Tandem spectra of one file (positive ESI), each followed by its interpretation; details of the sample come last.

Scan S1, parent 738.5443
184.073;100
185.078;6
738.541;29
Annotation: Lipid: PC O-34:5 (C42H76NO7P, [M+H]+). Only the total of carbons and double bonds is known. Retention time: 10.0 min.

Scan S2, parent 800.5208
86.097;10 (C5H12N+)
146.981;10 (C2H5NaO4P+)
184.073;45
617.453;12
618.457;6
741.446;14 (C41H67NaO8P+ (C3H9N lost))
741.503;2
742.448;14
743.453;4
800.520;100 (precursor)
Annotation: Ion formula C44H76NNaO8P+; adduct and structure open. Retention time: 9.6 min.

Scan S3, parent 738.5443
60.081;9 (C3H10N+)
71.073;10
81.069;3
86.097;37 (C5H12N+)
87.099;6
104.107;8 (C5H14NO+)
124.999;21 (C2H6O4P+)
184.073;100
185.078;11
Annotation: ether phosphatidylcholine; PC O-34:5; C42H76NO7P; [M+H]+. Sum composition; the individual chains are not resolved. Retention time: 9.9 min.

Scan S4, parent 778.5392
86.097;6 (C5H12N+)
184.073;100
185.076;7
778.537;46 (precursor)
Annotation: Level 3: PC 36:6 | C44H76NO8P | [M+H]+. Retention time: 9.8 min.

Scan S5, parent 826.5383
86.096;5 (C5H12N+)
146.982;5 (C2H5NaO4P+)
184.072;7
643.471;9
644.472;4
767.464;17 (C43H69NaO8P+ (C3H9N lost))
768.465;9 (C43H70NaO8P+•)
769.472;3
770.475;1
826.536;100 (precursor)
Annotation: C46H78NNaO8P+; most likely C46H78NO8P as [M+Na]+. No structure assigned. Class: Glycerophospholipids. Retention time: 10.0 min.

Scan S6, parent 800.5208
86.097;8 (C5H12N+)
146.981;9 (C2H5NaO4P+)
184.073;46
595.471;3
617.453;13
618.454;5
741.445;20 (C41H67NaO8P+ (C3H9N lost))
742.451;9
743.451;4
800.519;100 (precursor)
Annotation: Ion formula C44H76NNaO8P+; adduct and structure open. Class: Glycerophospholipids. Retention time: 9.6 min.

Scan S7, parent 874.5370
86.096;6 (C5H12N+)
184.073;6
524.310;1 (C26H48NNaO6P+)
691.470;11
692.472;5
693.476;1
815.464;18 (C47H69NaO8P+ (C3H9N lost))
816.464;12
817.464;2
874.536;100 (precursor)
Annotation: [M+Na]+ of PC 42:11, C50H78NO8P. Retention time: 9.0 min.

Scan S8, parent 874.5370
86.096;10 (C5H12N+)
146.982;4 (C2H5NaO4P+)
184.071;3
669.486;1
691.473;13
692.472;5
815.462;18 (C47H69NaO8P+ (C3H9N lost))
816.464;13
817.471;4
874.536;100 (precursor)
Annotation: [M+Na]+ of PC 42:11, C50H78NO8P. Retention time: 9.0 min.

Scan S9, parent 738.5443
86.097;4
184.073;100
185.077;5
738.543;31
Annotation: Lipid: PC O-34:5 (C42H76NO7P, [M+H]+). Sum composition; the individual chains are not resolved. Retention time: 9.9 min.

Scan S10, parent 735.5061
86.096;7 (C5H12N+)
184.073;60
552.439;17
553.442;8
676.431;37 (C36H64NNaO7P+ (C3H9N lost))
677.434;22
691.538;17
692.540;7
705.558;9
735.505;100 (precursor)
Annotation: Ion formula C39H73N2NaO7P+; adduct and structure open. Retention time: 7.6 min.

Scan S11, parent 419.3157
57.070;67 (C4H9+)
69.069;4
71.085;100 (C5H11+)
72.089;5
85.101;49 (C6H13+)
149.023;93 (C8H5O3+)
150.028;7
184.072;5
Annotation: Precursor ion composition C26H43O4+; no structure assigned. Retention time: 9.6 min.

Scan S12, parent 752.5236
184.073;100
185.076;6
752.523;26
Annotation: [M+H]+ of PC 34:5, C42H74NO8P. Retention time: 9.1 min.

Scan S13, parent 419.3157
57.070;70 (C4H9+)
65.038;7
71.085;50 (C5H11+)
72.090;5
85.101;46 (C6H13+)
93.034;7
121.027;8
149.023;100 (C8H5O3+)
150.027;31
Annotation: [M+H]+ of Diisononyl phthalate (C26H42O4); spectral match. C(CCCCCOC(=O)c1ccccc1C(=O)OCCCCCCC(C)C)C(C)C Regioisomers cannot be ruled out by MS2. Retention time: 9.6 min.

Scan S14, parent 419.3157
57.070;41 (C4H9+)
65.039;23 (C5H5+)
71.086;5 (C5H11+)
72.088;3
93.033;20 (C6H5O+)
121.027;46 (C7H5O2+)
149.023;100 (C8H5O3+)
150.028;14
Annotation: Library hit: Diisononyl phthalate; C26H42O4; [M+H]+; C(CCCCC(C)C)COC(=O)c1ccccc1C(=O)OCCCCCCC(C)C. Isomers are not excluded. Retention time: 9.7 min.

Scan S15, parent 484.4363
57.034;4 (C3H5O+)
57.069;13 (C4H9+)
58.066;3
59.073;5
60.080;13 (C3H10N+)
73.028;6 (C3H5O2+)
85.028;100 (C4H5O2+)
86.030;4
86.096;8 (C5H12N+)
155.068;4
Annotation: Ion formula C29H58NO4+; adduct and structure open. Retention time: 6.7 min.

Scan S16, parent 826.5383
72.080;2 (C4H10N+)
86.096;6 (C5H12N+)
146.981;5 (C2H5NaO4P+)
328.219;2
643.471;6
644.473;4
760.525;3
767.463;16 (C43H69NaO8P+ (C3H9N lost))
768.465;10 (C43H70NaO8P+•)
826.535;100 (precursor)
Annotation: C46H78NNaO8P+; most likely C46H78NO8P as [M+Na]+. No structure assigned. Retention time: 10.2 min.

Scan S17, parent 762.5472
60.081;3
79.054;4 (C6H7+)
86.095;5
184.073;100
348.286;5
582.485;4
762.550;88 (precursor)
Annotation: [M+H]+ of PC O-36:7, C44H76NO7P (rule-based lipid annotation). Only the total of carbons and double bonds is known. Retention time: 9.7 min.

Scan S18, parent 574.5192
60.044;53 (C2H6NO+)
81.070;35 (C6H9+)
91.054;21 (C7H7+)
123.117;21 (C9H15+)
257.225;100 (C19H29+)
258.229;19
275.238;73 (C19H31O+)
300.288;22 (C18H38NO2+)
368.314;23 (C22H42NO3+)
574.519;68 (precursor)
Annotation: Ion formula C37H68NO3+; adduct and structure open. Retention time: 10.1 min.

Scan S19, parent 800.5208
86.096;13 (C5H12N+)
146.981;12 (C2H5NaO4P+)
184.073;100
617.453;8
618.459;6
Annotation: Ion formula C44H76NNaO8P+; adduct and structure open. Retention time: 9.7 min.

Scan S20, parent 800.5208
86.096;14 (C5H12N+)
146.980;5
184.073;60
598.484;2
617.452;14
618.454;5
741.443;24 (C41H67NaO8P+ (C3H9N lost))
742.449;14
743.456;2
800.520;100 (precursor)
Annotation: Ion formula C44H76NNaO8P+; adduct and structure open. Retention time: 9.6 min.

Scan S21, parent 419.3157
57.070;35 (C4H9+)
71.085;18 (C5H11+)
85.101;15 (C6H13+)
149.023;100 (C8H5O3+)
150.026;6
Annotation: Level 2: Diisononyl phthalate | C26H42O4 | [M+H]+ | CC(C)CCCCCCOC(=O)c1ccccc1C(=O)OCCCCCCC(C)C No standard was run, so an isomer is possible. Retention time: 9.8 min.

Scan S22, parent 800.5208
86.096;5 (C5H12N+)
184.073;100
617.454;19
618.458;6
741.446;29 (C41H67NaO8P+ (C3H9N lost))
742.449;18
800.520;94 (precursor)
Annotation: Ion formula C44H76NNaO8P+; adduct and structure open. Class: Glycerophospholipids. Retention time: 9.5 min.

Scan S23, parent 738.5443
86.096;10 (C5H12N+)
124.999;4 (C2H6O4P+)
184.073;100
185.077;10
Annotation: [M+H]+ of PC O-34:5, C42H76NO7P (rule-based lipid annotation). Only the total of carbons and double bonds is known. Retention time: 9.9 min.

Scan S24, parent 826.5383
86.096;19 (C5H12N+)
146.981;4 (C2H5NaO4P+)
643.472;16
644.474;9
760.527;5
760.560;5
767.462;20 (C43H69NaO8P+ (C3H9N lost))
768.467;20 (C43H70NaO8P+•)
769.468;9
826.534;100 (precursor)
Annotation: C46H78NNaO8P+; most likely C46H78NO8P as [M+Na]+. No structure assigned. Retention time: 10.3 min.

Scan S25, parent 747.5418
86.096;12 (C5H12N+)
96.043;3
184.073;87
246.138;3
564.476;30
565.476;13
688.469;32 (C38H68NNaO6P+ (C3H9N lost))
689.469;16
690.477;6
747.540;100 (precursor)
Annotation: Ion formula C41H77N2NaO6P+; adduct and structure open. Retention time: 9.5 min.

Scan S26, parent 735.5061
57.070;7 (C4H9+)
60.081;14 (C3H10N+)
79.054;10 (C6H7+)
85.028;9 (C4H5O2+)
86.097;78 (C5H12N+)
93.070;14 (C7H9+)
104.106;13 (C5H14NO+)
125.000;15
146.982;24 (C2H5NaO4P+)
184.073;100
Annotation: Ion formula C39H73N2NaO7P+; adduct and structure open. Retention time: 7.6 min.

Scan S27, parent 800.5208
86.097;28 (C5H12N+)
146.982;33 (C2H5NaO4P+)
184.073;100
617.455;19
618.456;17
619.461;5
Annotation: Ion formula C44H76NNaO8P+; adduct and structure open. Retention time: 9.6 min.

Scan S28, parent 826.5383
86.096;5 (C5H12N+)
146.980;13
184.072;6
513.236;5 (C27H39NaO6P+)
643.470;16
644.470;6
767.461;18 (C43H69NaO8P+ (C3H9N lost))
768.465;8
769.468;5 (C42H69NNaO8P+•)
826.535;100 (precursor)
Annotation: C46H78NNaO8P+; most likely C46H78NO8P as [M+Na]+. No structure assigned. Retention time: 10.2 min.

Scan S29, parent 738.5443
57.070;5 (C4H9+)
60.080;10 (C3H10N+)
71.085;7 (C5H11+)
86.096;43 (C5H12N+)
98.983;3
104.106;5 (C5H14NO+)
125.000;24 (C2H6O4P+)
166.062;4 (C5H13NO3P+)
184.073;100
185.077;3
Annotation: Lipid: PC O-34:5 (C42H76NO7P, [M+H]+). Sum composition; the individual chains are not resolved. Retention time: 10.0 min.

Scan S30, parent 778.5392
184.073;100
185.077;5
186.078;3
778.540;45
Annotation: phosphatidylcholine; PC 36:6; C44H76NO8P; [M+H]+. Retention time: 9.9 min.

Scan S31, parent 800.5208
86.097;8 (C5H12N+)
146.980;8
184.073;55
413.203;2
595.470;3
617.454;13
618.456;10
741.445;21 (C41H67NaO8P+ (C3H9N lost))
742.448;9
800.520;100 (precursor)
Annotation: Ion formula C44H76NNaO8P+; adduct and structure open. Retention time: 9.6 min.

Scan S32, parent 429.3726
57.071;42 (C4H9+)
71.085;21 (C5H11+)
81.070;17 (C6H9+)
135.078;23
149.093;12
164.080;11
165.091;100 (C10H13O2+)
166.094;20
176.080;13
191.107;24 (C12H15O2+)
Annotation: Ion formula C29H49O2+; adduct and structure open. Retention time: 10.1 min.

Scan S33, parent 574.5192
60.044;38
109.100;15
133.100;21 (C10H13+)
159.116;17 (C12H15+)
257.226;100 (C19H29+)
258.229;26
275.237;32 (C19H31O+)
276.240;25
300.288;16
574.516;41 (precursor)
Annotation: Ion formula C37H68NO3+; adduct and structure open. Retention time: 10.1 min.

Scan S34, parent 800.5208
86.096;18 (C5H12N+)
146.982;26 (C2H5NaO4P+)
184.073;100
595.471;6
596.475;3
617.455;24
618.457;17
619.461;3
741.442;4
Annotation: Ion formula C44H76NNaO8P+; adduct and structure open. Retention time: 9.7 min.

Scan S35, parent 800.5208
57.070;3
86.096;5 (C5H12N+)
132.072;3
146.982;6 (C2H5NaO4P+)
184.073;91
617.454;17
618.456;5
741.446;16 (C41H67NaO8P+ (C3H9N lost))
742.448;12
800.520;100 (precursor)
Annotation: Ion formula C44H76NNaO8P+; adduct and structure open. Retention time: 9.7 min.

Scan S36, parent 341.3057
55.054;66 (C4H7+)
57.033;34 (C3H5O+)
57.070;100 (C4H9+)
67.055;12 (C5H7+)
69.069;9
71.086;14 (C5H11+)
81.069;9 (C6H9+)
91.053;16 (C7H7+)
95.085;16 (C7H11+)
209.107;9
Annotation: Ion formula C21H41O3+; adduct and structure open. Retention time: 7.5 min.

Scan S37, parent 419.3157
57.070;26 (C4H9+)
71.086;15 (C5H11+)
72.088;4
85.101;11 (C6H13+)
121.028;6 (C7H5O2+)
149.023;100 (C8H5O3+)
150.027;8
Annotation: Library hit: Diisononyl phthalate; C26H42O4; [M+H]+; CC(C)CCCCCCOC(=O)c1ccccc1C(=O)OCCCCCCC(C)C. The spectrum does not separate it from Maxacalcitol (C=C1C(=CC=C2CCCC3(C)C2CCC3C(C)OCCC(C)(C)O)CC(O)CC1O). Retention time: 9.7 min.

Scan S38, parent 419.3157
55.054;17
57.069;80 (C4H9+)
65.039;25 (C5H5+)
71.085;28 (C5H11+)
85.100;7
93.033;37 (C6H5O+)
121.028;65 (C7H5O2+)
122.033;7
149.024;100 (C8H5O3+)
151.029;8
Annotation: Neutral formula C26H42O4 ([M+H]+); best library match Diisononyl phthalate, SMILES CC(C)CCCCCCOC(=O)c1ccccc1C(=O)OCCCCCCC(C)C. A positional isomer or stereoisomer could give the same spectrum. Retention time: 9.6 min.

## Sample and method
Organism: Tunicata
Mass spectrometer: 6545 Q-TOF LC/MS
Preparation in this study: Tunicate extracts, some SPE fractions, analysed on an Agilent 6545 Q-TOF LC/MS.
Method: Agilent 6545 Q-TOF LC/MS
Material: tunicate
Title: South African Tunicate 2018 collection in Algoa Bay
